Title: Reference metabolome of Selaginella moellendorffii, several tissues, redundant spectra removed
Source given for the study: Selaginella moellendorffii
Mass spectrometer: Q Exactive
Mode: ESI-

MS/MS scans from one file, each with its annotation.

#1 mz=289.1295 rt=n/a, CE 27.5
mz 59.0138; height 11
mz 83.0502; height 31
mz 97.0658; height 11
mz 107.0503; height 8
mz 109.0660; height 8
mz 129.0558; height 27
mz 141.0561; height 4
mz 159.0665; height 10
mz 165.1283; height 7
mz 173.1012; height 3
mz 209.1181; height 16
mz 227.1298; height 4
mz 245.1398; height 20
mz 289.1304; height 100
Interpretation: Ion C13H21O7-, likely [M-H]- of C13H22O7; structure open.
Peaks:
59.0138 C2H3O2-
83.0502 C5H7O-
97.0658 C6H9O-
107.0503 C7H7O-
109.0660 C7H9O-
129.0558 C6H9O3-
141.0561 C7H9O3-
159.0665 C7H11O4-
165.1283 C11H17O-
209.1181 C12H17O3- (CH4O4 lost)
227.1298 C12H19O4- (CH2O3 lost)
245.1398 C12H21O5- (CO2 lost)
289.1304 C13H21O7- precursor

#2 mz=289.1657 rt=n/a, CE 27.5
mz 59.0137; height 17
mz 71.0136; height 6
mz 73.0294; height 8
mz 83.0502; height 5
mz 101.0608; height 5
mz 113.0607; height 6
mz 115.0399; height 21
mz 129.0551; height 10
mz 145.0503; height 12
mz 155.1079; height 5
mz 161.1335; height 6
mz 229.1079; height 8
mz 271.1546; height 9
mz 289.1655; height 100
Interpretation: Ion C14H25O6-, likely [M-H]- of C14H26O6; structure open.
Peaks:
59.0137 C2H3O2-
71.0136 C3H3O2-
73.0294 C3H5O2-
83.0502 C5H7O-
101.0608 C5H9O2-
113.0607 C6H9O2-
115.0399 C5H7O3-
129.0551 C6H9O3-
145.0503 C6H9O4-
155.1079 C9H15O2-
161.1335 C12H17-
229.1079 C11H17O5- (C3H8O lost)
271.1546 C14H23O5- (H2O lost)
289.1655 C14H25O6- precursor

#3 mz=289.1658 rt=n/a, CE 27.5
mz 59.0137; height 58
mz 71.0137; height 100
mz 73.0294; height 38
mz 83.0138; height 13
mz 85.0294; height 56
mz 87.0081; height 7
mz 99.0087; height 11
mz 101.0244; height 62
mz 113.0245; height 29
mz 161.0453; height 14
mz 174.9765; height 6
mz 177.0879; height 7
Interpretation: The ion is C14H25O6-.
Peaks:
59.0137 C2H3O2-
71.0137 C3H3O2-
73.0294 C3H5O2-
83.0138 C4H3O2-
85.0294 C4H5O2-
87.0081 C3H3O3-
99.0087 C4H3O3-
101.0244 C4H5O3-
113.0245 C5H5O3-
161.0453 C6H9O5-

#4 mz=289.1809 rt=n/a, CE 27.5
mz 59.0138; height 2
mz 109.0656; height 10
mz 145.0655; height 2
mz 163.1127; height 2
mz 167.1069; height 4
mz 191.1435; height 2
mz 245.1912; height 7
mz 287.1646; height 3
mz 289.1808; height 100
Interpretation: Ion C18H25O3-, likely [M-H]- of C18H26O3; structure open.
Peaks:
59.0138 C2H3O2-
109.0656 C7H9O-
145.0655 C10H9O-
163.1127 C11H15O-
191.1435 C13H19O- (C5H6O2 lost)
245.1912 C17H25O- (CO2 lost)
289.1808 C18H25O3- precursor

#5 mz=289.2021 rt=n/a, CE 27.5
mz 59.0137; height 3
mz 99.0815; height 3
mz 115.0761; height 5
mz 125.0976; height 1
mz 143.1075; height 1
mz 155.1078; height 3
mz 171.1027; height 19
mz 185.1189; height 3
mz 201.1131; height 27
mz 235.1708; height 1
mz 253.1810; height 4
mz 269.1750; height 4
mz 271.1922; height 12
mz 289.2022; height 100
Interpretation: Ion C15H29O5-, likely [M-H]- of C15H30O5; structure open. Class: Fatty Acyls.
Peaks:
59.0137 C2H3O2-
99.0815 C6H11O-
115.0761 C6H11O2-
155.1078 C9H15O2-
171.1027 C9H15O3-
185.1189 C10H17O3-
201.1131 C10H17O4- (C5H12O lost)
235.1708 C15H23O2- (3 H2O lost)
253.1810 C15H25O3- (2 H2O lost)
271.1922 C15H27O4- (H2O lost)
289.2022 C15H29O5- precursor
Possible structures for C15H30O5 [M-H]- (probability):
0.31 9,10,15-trihydroxypentadecanoic acid, O=C(O)CCCCCCCC(O)C(O)CCCCCO
0.12 CCCCC(O)C(O)C(O)CCCCCCCC(=O)O (in silico)
0.57 other

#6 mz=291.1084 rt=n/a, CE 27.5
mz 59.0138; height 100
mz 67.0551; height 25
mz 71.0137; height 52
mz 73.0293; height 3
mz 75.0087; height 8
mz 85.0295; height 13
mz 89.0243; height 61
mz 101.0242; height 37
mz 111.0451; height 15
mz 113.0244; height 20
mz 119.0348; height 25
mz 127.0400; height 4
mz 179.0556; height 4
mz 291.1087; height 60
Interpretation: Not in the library, but it fragments like 2-methylidene-4-[(2R,3R,4S,5S,6R)-3,4,5-trihydroxy-6-(hydroxymethyl)oxan-2-yl]oxybutanoic acid (C=C(CCOC1OC(CO)C(O)C(O)C1O)C(=O)O) offset by +14.0157 = +CH2. That gives C12H20O8 ([M-H]-). Likely change: one more CH2 (methylated form or homolog). The formula is firmer than the structure.
Peaks:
59.0138 C2H3O2-
71.0137 C3H3O2-
73.0293 C3H5O2-
85.0295 C4H5O2-
89.0243 C3H5O3-
101.0242 C4H5O3-
111.0451 C6H7O2-
113.0244 C5H5O3-
119.0348 C4H7O4-
127.0400 C6H7O3-
291.1087 C12H19O8- precursor

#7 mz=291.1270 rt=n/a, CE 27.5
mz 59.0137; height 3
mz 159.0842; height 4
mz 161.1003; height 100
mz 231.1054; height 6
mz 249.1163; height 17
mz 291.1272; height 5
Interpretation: The ion is C13H23O5S-.
Peaks:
159.0842 C8H15OS-
161.1003 C8H17OS-
249.1163 C11H21O4S- (C2H2O lost)
291.1272 C13H23O5S- precursor

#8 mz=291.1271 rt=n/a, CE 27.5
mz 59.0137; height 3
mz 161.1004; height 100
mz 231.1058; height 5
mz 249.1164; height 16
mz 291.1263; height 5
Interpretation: The ion is C13H23O5S-. Class: Fatty Acyls.
Peaks:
161.1004 C8H17OS-
231.1058 C11H19O3S- (C2H4O2 lost)
249.1164 C11H21O4S- (C2H2O lost)
291.1263 C13H23O5S- precursor
